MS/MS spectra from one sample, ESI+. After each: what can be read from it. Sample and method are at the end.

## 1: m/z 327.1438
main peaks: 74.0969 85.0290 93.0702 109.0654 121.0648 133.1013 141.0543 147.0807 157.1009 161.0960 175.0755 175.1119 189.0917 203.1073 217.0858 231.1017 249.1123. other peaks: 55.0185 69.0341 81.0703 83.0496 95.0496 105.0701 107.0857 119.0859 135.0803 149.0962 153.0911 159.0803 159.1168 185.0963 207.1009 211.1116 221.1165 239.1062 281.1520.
Ion C16H23O7+, likely [M+H]+ of C16H22O7; structure open. It comes off at 4.9 min.
Candidates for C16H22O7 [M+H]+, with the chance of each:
Boletunone A, COCC1=CCC2(C)C(O)C3C(C)COC(=O)C3OC2(O)C1=O: 0.15
COC(=O)C1=CCCC2(C)OC2C2OC(=O)C(C)C2C(O)C1O: 0.04
not listed: 0.81
Peak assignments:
m/z 55.0185 C3H3O+
m/z 69.0341 C4H5O+
m/z 81.0703 C6H9+
m/z 83.0496 C5H7O+
m/z 85.0290 C4H5O2+
m/z 93.0702 C7H9+
m/z 95.0496 C6H7O+
m/z 105.0701 C8H9+
m/z 107.0857 C8H11+
m/z 109.0654 C7H9O+
m/z 119.0859 C9H11+
m/z 121.0648 C8H9O+
m/z 133.1013 C10H13+
m/z 135.0803 C9H11O+
m/z 141.0543 C7H9O3+
m/z 147.0807 C10H11O+
m/z 149.0962 C10H13O+
m/z 153.0911 C9H13O2+
m/z 157.1009 C12H13+
m/z 159.0803 C11H11O+
m/z 159.1168 C12H15+
m/z 161.0960 C11H13O+
m/z 175.0755 C11H11O2+
m/z 175.1119 C12H15O+
m/z 185.0963 C13H13O+
m/z 189.0917 C12H13O2+
m/z 203.1073 C13H15O2+
m/z 211.1116 C15H15O+
m/z 217.0858 C13H13O3+
m/z 231.1017 C14H15O3+ (loss of C2H8O4)
m/z 249.1123 C14H17O4+ (loss of C2H6O3)

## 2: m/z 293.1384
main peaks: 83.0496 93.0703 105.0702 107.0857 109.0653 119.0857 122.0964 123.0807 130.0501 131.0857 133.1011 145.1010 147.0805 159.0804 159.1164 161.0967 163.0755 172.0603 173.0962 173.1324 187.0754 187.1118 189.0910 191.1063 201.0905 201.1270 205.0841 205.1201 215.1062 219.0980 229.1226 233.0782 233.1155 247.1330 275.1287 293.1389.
Composition C16H21O5+; not identified further. It comes off at 4.7 min.
Peak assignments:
m/z 83.0496 C5H7O+
m/z 93.0703 C7H9+
m/z 105.0702 C8H9+
m/z 107.0857 C8H11+
m/z 109.0653 C7H9O+
m/z 119.0857 C9H11+
m/z 123.0807 C8H11O+
m/z 131.0857 C10H11+
m/z 133.1011 C10H13+
m/z 145.1010 C11H13+
m/z 147.0805 C10H11O+
m/z 159.0804 C11H11O+
m/z 159.1164 C12H15+
m/z 161.0967 C11H13O+
m/z 163.0755 C10H11O2+
m/z 173.0962 C12H13O+
m/z 173.1324 C13H17+
m/z 187.0754 C12H11O2+
m/z 187.1118 C13H15O+
m/z 189.0910 C12H13O2+
m/z 191.1063 C12H15O2+
m/z 201.0905 C13H13O2+ (loss of C3H8O3)
m/z 201.1270 C14H17O+ (loss of C2H4O4)
m/z 215.1062 C14H15O2+ (loss of C2H6O3)
m/z 229.1226 C15H17O2+ (loss of CH2O2 + H2O)
m/z 247.1330 C15H19O3+ (loss of CH2O2)
m/z 275.1287 C16H19O4+ (loss of H2O)
m/z 293.1389 C16H21O5+ (precursor)

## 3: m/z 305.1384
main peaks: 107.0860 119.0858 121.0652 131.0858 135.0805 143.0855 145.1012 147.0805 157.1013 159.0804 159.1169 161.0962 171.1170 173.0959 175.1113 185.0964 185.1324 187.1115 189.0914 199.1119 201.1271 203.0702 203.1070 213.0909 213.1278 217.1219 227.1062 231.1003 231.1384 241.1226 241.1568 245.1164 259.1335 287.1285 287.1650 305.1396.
Composition C17H21O5+; not identified further. It comes off at 5.2 min.
Peak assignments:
m/z 107.0860 C8H11+
m/z 119.0858 C9H11+
m/z 121.0652 C8H9O+
m/z 131.0858 C10H11+
m/z 135.0805 C9H11O+
m/z 143.0855 C11H11+
m/z 145.1012 C11H13+
m/z 147.0805 C10H11O+
m/z 157.1013 C12H13+
m/z 159.0804 C11H11O+
m/z 159.1169 C12H15+
m/z 161.0962 C11H13O+
m/z 171.1170 C13H15+
m/z 173.0959 C12H13O+
m/z 175.1113 C12H15O+
m/z 185.0964 C13H13O+
m/z 185.1324 C14H17+
m/z 187.1115 C13H15O+
m/z 189.0914 C12H13O2+
m/z 199.1119 C14H15O+
m/z 201.1271 C14H17O+
m/z 203.0702 C12H11O3+
m/z 203.1070 C13H15O2+
m/z 213.0909 C14H13O2+ (loss of C3H8O3)
m/z 213.1278 C15H17O+ (loss of C2H4O4)
m/z 217.1219 C14H17O2+ (loss of C3H4O3)
m/z 231.1384 C15H19O2+ (loss of C2H2O3)
m/z 241.1226 C16H17O2+ (loss of CH2O2 + H2O)
m/z 259.1335 C16H19O3+ (loss of CH2O2)
m/z 287.1285 C17H19O4+ (loss of H2O)
m/z 305.1396 C17H21O5+ (precursor)

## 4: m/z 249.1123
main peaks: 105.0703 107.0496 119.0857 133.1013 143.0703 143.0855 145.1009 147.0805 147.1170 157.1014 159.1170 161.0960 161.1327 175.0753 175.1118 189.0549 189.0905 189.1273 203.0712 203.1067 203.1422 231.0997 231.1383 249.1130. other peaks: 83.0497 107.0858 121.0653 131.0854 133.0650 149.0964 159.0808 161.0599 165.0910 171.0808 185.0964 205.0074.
Composition C14H17O4+; not identified further. It comes off at 4.6 min.
Peak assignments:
m/z 83.0497 C5H7O+
m/z 105.0703 C8H9+
m/z 107.0496 C7H7O+
m/z 107.0858 C8H11+
m/z 119.0857 C9H11+
m/z 121.0653 C8H9O+
m/z 131.0854 C10H11+
m/z 133.0650 C9H9O+
m/z 133.1013 C10H13+
m/z 143.0703 C7H11O3+
m/z 143.0855 C11H11+
m/z 145.1009 C11H13+
m/z 147.0805 C10H11O+
m/z 147.1170 C11H15+
m/z 149.0964 C10H13O+
m/z 157.1014 C12H13+ (loss of C2H4O4)
m/z 159.0808 C11H11O+ (loss of C3H6O3)
m/z 159.1170 C12H15+ (loss of C2H2O4)
m/z 161.0599 C10H9O2+ (loss of C4H8O2)
m/z 161.0960 C11H13O+ (loss of C3H4O3)
m/z 161.1327 C12H17+ (loss of C2O4)
m/z 165.0910 C10H13O2+ (loss of C4H4O2)
m/z 171.0808 C12H11O+ (loss of C2H6O3)
m/z 175.0753 C11H11O2+ (loss of C3H6O2)
m/z 175.1118 C12H15O+ (loss of C2H2O3)
m/z 185.0964 C13H13O+ (loss of CH2O2 + H2O)
m/z 189.0549 C11H9O3+ (loss of C3H8O)
m/z 189.0905 C12H13O2+ (loss of C2H4O2)
m/z 203.0712 C12H11O3+ (loss of C2H6O)
m/z 203.1067 C13H15O2+ (loss of CH2O2)
m/z 249.1130 C14H17O4+ (precursor)

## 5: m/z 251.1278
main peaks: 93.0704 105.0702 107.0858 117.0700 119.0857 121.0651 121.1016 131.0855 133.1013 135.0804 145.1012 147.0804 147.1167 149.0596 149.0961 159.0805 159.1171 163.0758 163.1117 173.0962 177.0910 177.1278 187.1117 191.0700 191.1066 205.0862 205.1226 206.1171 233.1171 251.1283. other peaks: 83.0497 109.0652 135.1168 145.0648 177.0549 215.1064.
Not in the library, but it fragments like parthenolide (C=C1C(=O)OC2C1CCC(C)=CCCC1(C)OC21) offset by +1.9793 = +O -CH2. 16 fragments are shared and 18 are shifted. Ion C14H19O4+, neutral C14H18O4. The formula is firmer than the structure. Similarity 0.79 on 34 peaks. It comes off at 5.0 min.
Peak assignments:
m/z 83.0497 C5H7O+
m/z 93.0704 C7H9+
m/z 105.0702 C8H9+
m/z 107.0858 C8H11+
m/z 109.0652 C7H9O+
m/z 117.0700 C9H9+
m/z 119.0857 C9H11+
m/z 121.0651 C8H9O+
m/z 121.1016 C9H13+
m/z 131.0855 C10H11+
m/z 133.1013 C10H13+
m/z 135.0804 C9H11O+
m/z 145.0648 C10H9O+
m/z 145.1012 C11H13+
m/z 147.0804 C10H11O+
m/z 147.1167 C11H15+
m/z 149.0596 C9H9O2+
m/z 149.0961 C10H13O+
m/z 159.0805 C11H11O+ (loss of C3H8O3)
m/z 159.1171 C12H15+ (loss of C2H4O4)
m/z 163.0758 C10H11O2+ (loss of C4H8O2)
m/z 163.1117 C11H15O+ (loss of C3H4O3)
m/z 173.0962 C12H13O+ (loss of C2H6O3)
m/z 177.0549 C10H9O3+ (loss of C4H10O)
m/z 177.0910 C11H13O2+ (loss of C3H6O2)
m/z 177.1278 C12H17O+ (loss of C2H2O3)
m/z 187.1117 C13H15O+ (loss of CH2O2 + H2O)
m/z 191.0700 C11H11O3+ (loss of C3H8O)
m/z 191.1066 C12H15O2+ (loss of C2H4O2)
m/z 205.0862 C12H13O3+ (loss of C2H6O)
m/z 205.1226 C13H17O2+ (loss of CH2O2)
m/z 215.1064 C14H15O2+ (loss of 2 H2O)
m/z 233.1171 C14H17O3+ (loss of H2O)
m/z 251.1283 C14H19O4+ (precursor)

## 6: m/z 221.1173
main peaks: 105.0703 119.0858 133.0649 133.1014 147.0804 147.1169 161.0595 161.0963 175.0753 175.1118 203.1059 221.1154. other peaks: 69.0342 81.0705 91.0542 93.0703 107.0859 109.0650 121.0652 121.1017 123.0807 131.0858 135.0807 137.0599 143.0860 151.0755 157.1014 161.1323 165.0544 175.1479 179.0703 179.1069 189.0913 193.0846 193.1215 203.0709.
Unassigned. It comes off at 4.9 min.

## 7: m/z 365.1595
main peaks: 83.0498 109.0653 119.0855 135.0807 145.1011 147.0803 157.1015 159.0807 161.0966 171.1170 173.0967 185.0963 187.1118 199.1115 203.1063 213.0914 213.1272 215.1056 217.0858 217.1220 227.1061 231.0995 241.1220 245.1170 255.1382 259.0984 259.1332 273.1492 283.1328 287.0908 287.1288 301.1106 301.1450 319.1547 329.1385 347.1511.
Ion C19H25O7+, likely [M+H]+ of C19H24O7; structure open. It comes off at 4.6 min.
Peak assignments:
m/z 83.0498 C5H7O+
m/z 109.0653 C7H9O+
m/z 119.0855 C9H11+
m/z 135.0807 C9H11O+
m/z 145.1011 C11H13+
m/z 147.0803 C10H11O+
m/z 157.1015 C12H13+
m/z 159.0807 C11H11O+
m/z 161.0966 C11H13O+
m/z 171.1170 C13H15+
m/z 173.0967 C12H13O+
m/z 185.0963 C13H13O+
m/z 187.1118 C13H15O+
m/z 199.1115 C14H15O+
m/z 203.1063 C13H15O2+
m/z 213.0914 C14H13O2+
m/z 213.1272 C15H17O+
m/z 217.0858 C13H13O3+
m/z 217.1220 C14H17O2+
m/z 241.1220 C16H17O2+
m/z 245.1170 C15H17O3+
m/z 255.1382 C17H19O2+
m/z 259.1332 C16H19O3+
m/z 273.1492 C17H21O3+ (loss of C2H4O4)
m/z 283.1328 C18H19O3+ (loss of CH6O4)
m/z 287.1288 C17H19O4+ (loss of C2H6O3)
m/z 301.1450 C18H21O4+ (loss of CH2O2 + H2O)
m/z 319.1547 C18H23O5+ (loss of CH2O2)
m/z 329.1385 C19H21O5+ (loss of 2 H2O)

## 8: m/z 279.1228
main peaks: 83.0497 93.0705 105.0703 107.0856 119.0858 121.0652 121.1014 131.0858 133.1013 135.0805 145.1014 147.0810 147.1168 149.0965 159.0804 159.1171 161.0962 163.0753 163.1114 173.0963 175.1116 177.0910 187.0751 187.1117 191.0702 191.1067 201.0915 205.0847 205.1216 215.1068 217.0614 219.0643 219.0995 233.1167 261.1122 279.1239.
Ion C15H19O5+, likely [M+H]+ of C15H18O5; structure open. It comes off at 4.8 min.
Peak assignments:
m/z 83.0497 C5H7O+
m/z 93.0705 C7H9+
m/z 105.0703 C8H9+
m/z 107.0856 C8H11+
m/z 119.0858 C9H11+
m/z 121.0652 C8H9O+
m/z 121.1014 C9H13+
m/z 131.0858 C10H11+
m/z 133.1013 C10H13+
m/z 135.0805 C9H11O+
m/z 145.1014 C11H13+
m/z 147.0810 C10H11O+
m/z 147.1168 C11H15+
m/z 149.0965 C10H13O+
m/z 159.0804 C11H11O+
m/z 159.1171 C12H15+
m/z 161.0962 C11H13O+
m/z 163.0753 C10H11O2+
m/z 163.1114 C11H15O+
m/z 173.0963 C12H13O+
m/z 175.1116 C12H15O+
m/z 177.0910 C11H13O2+
m/z 187.0751 C12H11O2+ (loss of C3H8O3)
m/z 187.1117 C13H15O+ (loss of C2H4O4)
m/z 191.0702 C11H11O3+ (loss of C4H8O2)
m/z 191.1067 C12H15O2+ (loss of C3H4O3)
m/z 201.0915 C13H13O2+ (loss of C2H6O3)
m/z 215.1068 C14H15O2+ (loss of CH2O2 + H2O)
m/z 261.1122 C15H17O4+ (loss of H2O)
m/z 279.1239 C15H19O5+ (precursor)

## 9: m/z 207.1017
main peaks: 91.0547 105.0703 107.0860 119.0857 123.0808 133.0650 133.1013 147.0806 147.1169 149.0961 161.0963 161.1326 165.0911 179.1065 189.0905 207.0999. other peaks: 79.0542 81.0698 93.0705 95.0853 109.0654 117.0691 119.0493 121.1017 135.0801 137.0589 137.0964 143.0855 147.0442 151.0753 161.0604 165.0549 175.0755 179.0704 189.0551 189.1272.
No confident match or formula. It comes off at 4.7 min.

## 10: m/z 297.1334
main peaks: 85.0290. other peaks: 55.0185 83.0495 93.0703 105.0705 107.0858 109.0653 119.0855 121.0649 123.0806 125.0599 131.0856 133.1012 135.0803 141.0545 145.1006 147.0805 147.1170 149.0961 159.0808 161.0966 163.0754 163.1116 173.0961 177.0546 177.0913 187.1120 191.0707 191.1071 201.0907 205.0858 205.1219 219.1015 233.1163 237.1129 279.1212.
Ion C15H21O6+, likely [M+H]+ of C15H20O6; structure open. It comes off at 4.7 min.
Peak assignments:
m/z 55.0185 C3H3O+
m/z 83.0495 C5H7O+
m/z 85.0290 C4H5O2+
m/z 93.0703 C7H9+
m/z 105.0705 C8H9+
m/z 107.0858 C8H11+
m/z 109.0653 C7H9O+
m/z 119.0855 C9H11+
m/z 121.0649 C8H9O+
m/z 123.0806 C8H11O+
m/z 125.0599 C7H9O2+
m/z 131.0856 C10H11+
m/z 133.1012 C10H13+
m/z 135.0803 C9H11O+
m/z 141.0545 C7H9O3+
m/z 145.1006 C11H13+
m/z 147.0805 C10H11O+
m/z 147.1170 C11H15+
m/z 149.0961 C10H13O+
m/z 159.0808 C11H11O+
m/z 161.0966 C11H13O+
m/z 163.0754 C10H11O2+
m/z 163.1116 C11H15O+
m/z 173.0961 C12H13O+
m/z 177.0546 C10H9O3+
m/z 177.0913 C11H13O2+
m/z 187.1120 C13H15O+
m/z 191.0707 C11H11O3+
m/z 191.1071 C12H15O2+
m/z 201.0907 C13H13O2+ (loss of C2H8O4)
m/z 205.0858 C12H13O3+ (loss of C3H8O3)
m/z 205.1219 C13H17O2+ (loss of C2H4O4)
m/z 219.1015 C13H15O3+ (loss of C2H6O3)
m/z 237.1129 C13H17O4+ (loss of C2H4O2)

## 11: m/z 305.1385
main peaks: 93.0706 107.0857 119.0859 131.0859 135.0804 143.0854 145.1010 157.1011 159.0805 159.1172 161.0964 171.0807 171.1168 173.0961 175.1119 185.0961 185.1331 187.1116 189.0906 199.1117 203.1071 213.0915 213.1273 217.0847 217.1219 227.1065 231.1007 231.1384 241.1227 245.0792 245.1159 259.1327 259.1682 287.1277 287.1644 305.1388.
Composition C17H21O5+; not identified further. It comes off at 5.1 min.
Peak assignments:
m/z 93.0706 C7H9+
m/z 107.0857 C8H11+
m/z 119.0859 C9H11+
m/z 131.0859 C10H11+
m/z 135.0804 C9H11O+
m/z 143.0854 C11H11+
m/z 145.1010 C11H13+
m/z 157.1011 C12H13+
m/z 159.0805 C11H11O+
m/z 159.1172 C12H15+
m/z 161.0964 C11H13O+
m/z 171.0807 C12H11O+
m/z 171.1168 C13H15+
m/z 173.0961 C12H13O+
m/z 175.1119 C12H15O+
m/z 185.0961 C13H13O+
m/z 185.1331 C14H17+
m/z 187.1116 C13H15O+
m/z 189.0906 C12H13O2+
m/z 199.1117 C14H15O+
m/z 203.1071 C13H15O2+
m/z 213.0915 C14H13O2+ (loss of C3H8O3)
m/z 213.1273 C15H17O+ (loss of C2H4O4)
m/z 217.1219 C14H17O2+ (loss of C3H4O3)
m/z 227.1065 C15H15O2+ (loss of C2H6O3)
m/z 231.1384 C15H19O2+ (loss of C2H2O3)
m/z 241.1227 C16H17O2+ (loss of CH2O2 + H2O)
m/z 259.1327 C16H19O3+ (loss of CH2O2)
m/z 287.1277 C17H19O4+ (loss of H2O)
m/z 305.1388 C17H21O5+ (precursor)

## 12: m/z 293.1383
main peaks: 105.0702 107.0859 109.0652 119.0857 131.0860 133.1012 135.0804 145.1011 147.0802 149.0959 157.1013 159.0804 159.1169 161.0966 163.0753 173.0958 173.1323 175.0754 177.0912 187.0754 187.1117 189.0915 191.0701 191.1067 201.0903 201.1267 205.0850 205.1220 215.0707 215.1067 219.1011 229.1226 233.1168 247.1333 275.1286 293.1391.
Composition C16H21O5+; not identified further. It comes off at 5.0 min.
Peak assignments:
m/z 105.0702 C8H9+
m/z 107.0859 C8H11+
m/z 109.0652 C7H9O+
m/z 119.0857 C9H11+
m/z 131.0860 C10H11+
m/z 133.1012 C10H13+
m/z 135.0804 C9H11O+
m/z 145.1011 C11H13+
m/z 147.0802 C10H11O+
m/z 149.0959 C10H13O+
m/z 157.1013 C12H13+
m/z 159.0804 C11H11O+
m/z 159.1169 C12H15+
m/z 161.0966 C11H13O+
m/z 163.0753 C10H11O2+
m/z 173.0958 C12H13O+
m/z 173.1323 C13H17+
m/z 175.0754 C11H11O2+
m/z 177.0912 C11H13O2+
m/z 187.0754 C12H11O2+
m/z 187.1117 C13H15O+
m/z 189.0915 C12H13O2+
m/z 191.0701 C11H11O3+
m/z 191.1067 C12H15O2+
m/z 205.1220 C13H17O2+ (loss of C3H4O3)
m/z 215.0707 C13H11O3+ (loss of C3H10O2)
m/z 215.1067 C14H15O2+ (loss of C2H6O3)
m/z 229.1226 C15H17O2+ (loss of CH2O2 + H2O)
m/z 233.1168 C14H17O3+ (loss of C2H4O2)
m/z 247.1333 C15H19O3+ (loss of CH2O2)
m/z 275.1286 C16H19O4+ (loss of H2O)
m/z 293.1391 C16H21O5+ (precursor)

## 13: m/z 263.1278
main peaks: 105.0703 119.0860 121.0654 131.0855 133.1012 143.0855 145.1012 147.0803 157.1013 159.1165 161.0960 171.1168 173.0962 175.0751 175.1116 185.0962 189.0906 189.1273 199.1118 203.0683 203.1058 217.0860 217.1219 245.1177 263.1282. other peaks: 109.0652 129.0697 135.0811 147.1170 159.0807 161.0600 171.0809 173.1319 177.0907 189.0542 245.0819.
Composition C15H19O4+; not identified further. It comes off at 4.7 min.
Peak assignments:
m/z 105.0703 C8H9+
m/z 109.0652 C7H9O+
m/z 119.0860 C9H11+
m/z 121.0654 C8H9O+
m/z 129.0697 C10H9+
m/z 131.0855 C10H11+
m/z 133.1012 C10H13+
m/z 135.0811 C9H11O+
m/z 143.0855 C11H11+
m/z 145.1012 C11H13+
m/z 147.0803 C10H11O+
m/z 147.1170 C11H15+
m/z 157.1013 C12H13+
m/z 159.0807 C11H11O+
m/z 159.1165 C12H15+
m/z 161.0600 C10H9O2+
m/z 161.0960 C11H13O+
m/z 171.0809 C12H11O+ (loss of C3H8O3)
m/z 171.1168 C13H15+ (loss of C2H4O4)
m/z 173.0962 C12H13O+ (loss of C3H6O3)
m/z 173.1319 C13H17+ (loss of C2H2O4)
m/z 175.0751 C11H11O2+ (loss of C4H8O2)
m/z 175.1116 C12H15O+ (loss of C3H4O3)
m/z 177.0907 C11H13O2+ (loss of C4H6O2)
m/z 185.0962 C13H13O+ (loss of C2H6O3)
m/z 189.0542 C11H9O3+ (loss of C4H10O)
m/z 189.0906 C12H13O2+ (loss of C3H6O2)
m/z 189.1273 C13H17O+ (loss of C2H2O3)
m/z 199.1118 C14H15O+ (loss of CH2O2 + H2O)
m/z 217.0860 C13H13O3+ (loss of C2H6O)
m/z 217.1219 C14H17O2+ (loss of CH2O2)
m/z 245.1177 C15H17O3+ (loss of H2O)
m/z 263.1282 C15H19O4+ (precursor)

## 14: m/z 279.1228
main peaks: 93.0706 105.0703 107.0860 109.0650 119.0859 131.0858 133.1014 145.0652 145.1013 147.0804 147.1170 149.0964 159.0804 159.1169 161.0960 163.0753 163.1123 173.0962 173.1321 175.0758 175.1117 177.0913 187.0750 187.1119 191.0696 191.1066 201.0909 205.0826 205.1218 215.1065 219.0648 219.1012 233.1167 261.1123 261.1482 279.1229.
Composition C15H19O5+; not identified further. It comes off at 4.9 min.
Peak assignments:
m/z 93.0706 C7H9+
m/z 105.0703 C8H9+
m/z 107.0860 C8H11+
m/z 109.0650 C7H9O+
m/z 119.0859 C9H11+
m/z 131.0858 C10H11+
m/z 133.1014 C10H13+
m/z 145.0652 C10H9O+
m/z 145.1013 C11H13+
m/z 147.0804 C10H11O+
m/z 147.1170 C11H15+
m/z 149.0964 C10H13O+
m/z 159.0804 C11H11O+
m/z 159.1169 C12H15+
m/z 161.0960 C11H13O+
m/z 163.0753 C10H11O2+
m/z 163.1123 C11H15O+
m/z 173.0962 C12H13O+
m/z 173.1321 C13H17+
m/z 175.0758 C11H11O2+
m/z 175.1117 C12H15O+
m/z 177.0913 C11H13O2+
m/z 187.0750 C12H11O2+ (loss of C3H8O3)
m/z 187.1119 C13H15O+ (loss of C2H4O4)
m/z 191.1066 C12H15O2+ (loss of C3H4O3)
m/z 201.0909 C13H13O2+ (loss of C2H6O3)
m/z 205.1218 C13H17O2+ (loss of C2H2O3)
m/z 215.1065 C14H15O2+ (loss of CH2O2 + H2O)
m/z 219.0648 C12H11O4+ (loss of C3H8O)
m/z 219.1012 C13H15O3+ (loss of C2H4O2)
m/z 261.1123 C15H17O4+ (loss of H2O)
m/z 279.1229 C15H19O5+ (precursor)

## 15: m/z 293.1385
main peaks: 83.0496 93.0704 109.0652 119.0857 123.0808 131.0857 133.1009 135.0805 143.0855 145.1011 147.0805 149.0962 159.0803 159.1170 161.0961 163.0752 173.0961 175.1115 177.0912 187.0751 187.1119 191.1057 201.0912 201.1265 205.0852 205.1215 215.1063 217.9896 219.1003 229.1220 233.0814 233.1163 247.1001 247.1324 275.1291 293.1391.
Composition C16H21O5+; not identified further. It comes off at 4.8 min.
Peak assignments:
m/z 83.0496 C5H7O+
m/z 93.0704 C7H9+
m/z 109.0652 C7H9O+
m/z 119.0857 C9H11+
m/z 123.0808 C8H11O+
m/z 131.0857 C10H11+
m/z 133.1009 C10H13+
m/z 135.0805 C9H11O+
m/z 143.0855 C11H11+
m/z 145.1011 C11H13+
m/z 147.0805 C10H11O+
m/z 149.0962 C10H13O+
m/z 159.0803 C11H11O+
m/z 159.1170 C12H15+
m/z 161.0961 C11H13O+
m/z 163.0752 C10H11O2+
m/z 173.0961 C12H13O+
m/z 175.1115 C12H15O+
m/z 177.0912 C11H13O2+
m/z 187.0751 C12H11O2+
m/z 187.1119 C13H15O+
m/z 201.0912 C13H13O2+ (loss of C3H8O3)
m/z 215.1063 C14H15O2+ (loss of C2H6O3)
m/z 229.1220 C15H17O2+ (loss of CH2O2 + H2O)
m/z 233.0814 C13H13O4+ (loss of C3H8O)
m/z 275.1291 C16H19O4+ (loss of H2O)
m/z 293.1391 C16H21O5+ (precursor)

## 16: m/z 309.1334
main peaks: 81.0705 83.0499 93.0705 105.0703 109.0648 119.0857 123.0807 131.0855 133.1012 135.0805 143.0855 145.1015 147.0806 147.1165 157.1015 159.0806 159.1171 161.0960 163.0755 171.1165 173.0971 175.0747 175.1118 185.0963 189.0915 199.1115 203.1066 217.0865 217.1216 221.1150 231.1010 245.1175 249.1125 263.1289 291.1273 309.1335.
Composition C16H21O6+; not identified further. It comes off at 5.0 min.
Peak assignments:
m/z 81.0705 C6H9+
m/z 83.0499 C5H7O+
m/z 93.0705 C7H9+
m/z 105.0703 C8H9+
m/z 109.0648 C7H9O+
m/z 119.0857 C9H11+
m/z 123.0807 C8H11O+
m/z 131.0855 C10H11+
m/z 133.1012 C10H13+
m/z 135.0805 C9H11O+
m/z 143.0855 C11H11+
m/z 145.1015 C11H13+
m/z 147.0806 C10H11O+
m/z 147.1165 C11H15+
m/z 157.1015 C12H13+
m/z 159.0806 C11H11O+
m/z 159.1171 C12H15+
m/z 161.0960 C11H13O+
m/z 163.0755 C10H11O2+
m/z 171.1165 C13H15+
m/z 173.0971 C12H13O+
m/z 175.1118 C12H15O+
m/z 185.0963 C13H13O+
m/z 189.0915 C12H13O2+
m/z 199.1115 C14H15O+
m/z 203.1066 C13H15O2+
m/z 217.0865 C13H13O3+ (loss of C3H8O3)
m/z 245.1175 C15H17O3+ (loss of CH2O2 + H2O)
m/z 249.1125 C14H17O4+ (loss of C2H4O2)
m/z 263.1289 C15H19O4+ (loss of CH2O2)
m/z 309.1335 C16H21O6+ (precursor)

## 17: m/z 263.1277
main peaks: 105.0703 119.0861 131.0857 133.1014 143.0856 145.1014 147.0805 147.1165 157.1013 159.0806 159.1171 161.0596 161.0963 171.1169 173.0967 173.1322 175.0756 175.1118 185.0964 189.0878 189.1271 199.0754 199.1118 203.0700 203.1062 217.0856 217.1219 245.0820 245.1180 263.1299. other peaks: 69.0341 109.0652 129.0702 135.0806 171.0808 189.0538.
Composition C15H19O4+; not identified further. It comes off at 4.6 min.
Peak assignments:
m/z 69.0341 C4H5O+
m/z 105.0703 C8H9+
m/z 109.0652 C7H9O+
m/z 119.0861 C9H11+
m/z 129.0702 C10H9+
m/z 131.0857 C10H11+
m/z 133.1014 C10H13+
m/z 135.0806 C9H11O+
m/z 143.0856 C11H11+
m/z 145.1014 C11H13+
m/z 147.0805 C10H11O+
m/z 147.1165 C11H15+
m/z 157.1013 C12H13+
m/z 159.0806 C11H11O+
m/z 159.1171 C12H15+
m/z 161.0596 C10H9O2+
m/z 161.0963 C11H13O+
m/z 171.0808 C12H11O+ (loss of C3H8O3)
m/z 171.1169 C13H15+ (loss of C2H4O4)
m/z 173.0967 C12H13O+ (loss of C3H6O3)
m/z 173.1322 C13H17+ (loss of C2H2O4)
m/z 175.0756 C11H11O2+ (loss of C4H8O2)
m/z 175.1118 C12H15O+ (loss of C3H4O3)
m/z 185.0964 C13H13O+ (loss of C2H6O3)
m/z 189.1271 C13H17O+ (loss of C2H2O3)
m/z 199.0754 C13H11O2+ (loss of C2H8O2)
m/z 199.1118 C14H15O+ (loss of CH2O2 + H2O)
m/z 203.0700 C12H11O3+ (loss of C3H8O)
m/z 203.1062 C13H15O2+ (loss of C2H4O2)
m/z 217.0856 C13H13O3+ (loss of C2H6O)
m/z 217.1219 C14H17O2+ (loss of CH2O2)
m/z 245.1180 C15H17O3+ (loss of H2O)
m/z 263.1299 C15H19O4+ (precursor)

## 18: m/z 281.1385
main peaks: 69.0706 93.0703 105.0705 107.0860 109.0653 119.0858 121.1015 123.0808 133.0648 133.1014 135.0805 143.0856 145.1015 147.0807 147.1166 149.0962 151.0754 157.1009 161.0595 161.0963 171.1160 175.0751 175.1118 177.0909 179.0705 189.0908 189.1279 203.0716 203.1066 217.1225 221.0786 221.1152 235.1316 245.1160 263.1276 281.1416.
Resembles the [M+H-H2O]+ spectrum of artemisinin (CC1CCC2C(C)C(=O)OC3OC4(C)CCC1C32OO4, m/z 265.1434); the precursor differs by +O. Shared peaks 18, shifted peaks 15. Ion formula C15H21O5+. Treat the relationship as a lead only. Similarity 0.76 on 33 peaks. It comes off at 4.7 min.
Peak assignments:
m/z 93.0703 C7H9+
m/z 105.0705 C8H9+
m/z 107.0860 C8H11+
m/z 109.0653 C7H9O+
m/z 119.0858 C9H11+
m/z 121.1015 C9H13+
m/z 123.0808 C8H11O+
m/z 133.0648 C9H9O+
m/z 133.1014 C10H13+
m/z 135.0805 C9H11O+
m/z 143.0856 C11H11+
m/z 145.1015 C11H13+
m/z 147.0807 C10H11O+
m/z 149.0962 C10H13O+
m/z 151.0754 C9H11O2+
m/z 161.0963 C11H13O+
m/z 175.0751 C11H11O2+
m/z 175.1118 C12H15O+
m/z 177.0909 C11H13O2+
m/z 189.0908 C12H13O2+ (loss of C3H8O3)
m/z 189.1279 C13H17O+ (loss of C2H4O4)
m/z 203.1066 C13H15O2+ (loss of C2H6O3)
m/z 217.1225 C14H17O2+ (loss of CH2O2 + H2O)
m/z 263.1276 C15H19O4+ (loss of H2O)
m/z 281.1416 C15H21O5+ (precursor)

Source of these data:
Source given for the study: environmental samples
Instrument: Q Exactive HF
Preparation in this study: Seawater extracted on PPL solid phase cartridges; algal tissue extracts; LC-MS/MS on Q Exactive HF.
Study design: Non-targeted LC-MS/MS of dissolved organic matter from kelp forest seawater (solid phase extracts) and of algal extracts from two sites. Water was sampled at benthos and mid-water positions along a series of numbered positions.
Material: seawater dissolved organic matter
Water position: Benthos
Setting: kelp forest site 1
Extract: PPL solid phase extraction
Title: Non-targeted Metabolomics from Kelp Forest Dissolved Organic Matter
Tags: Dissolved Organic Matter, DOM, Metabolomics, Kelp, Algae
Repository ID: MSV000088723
